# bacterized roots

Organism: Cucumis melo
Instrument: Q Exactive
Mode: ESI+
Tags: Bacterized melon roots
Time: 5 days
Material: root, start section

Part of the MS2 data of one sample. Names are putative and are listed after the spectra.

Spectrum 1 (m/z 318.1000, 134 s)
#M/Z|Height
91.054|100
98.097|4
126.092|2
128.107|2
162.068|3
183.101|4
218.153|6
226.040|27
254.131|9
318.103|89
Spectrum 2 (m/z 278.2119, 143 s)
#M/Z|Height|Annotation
83.086|1|
91.054|61|C7H7+ (loss of C10H21NO2)
97.101|8|C7H13+ (loss of C10H15NO2)
125.096|7|C8H13O+ (loss of C9H15NO)
136.112|50|C9H14N+ (loss of C8H14O2)
186.149|16|C10H20NO2+ (loss of C7H8)
278.211|100|precursor
Spectrum 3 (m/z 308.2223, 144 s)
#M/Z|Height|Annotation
91.054|45|C7H7+
97.065|8|C6H9O+
136.112|1|
141.091|15|C8H13O2+ (loss of C10H17NO)
170.155|5|C10H20NO+ (loss of C8H10O2)
173.117|1|
200.164|1|
216.160|18|C11H22NO3+ (loss of C7H8)
262.216|6|C17H28NO+ (loss of CH2O2)
308.222|100|precursor

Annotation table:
1 (318.1000): Unknown.
2 (278.2119): The ion is C17H28NO2+.
3 (308.2223): The ion is C18H30NO3+.
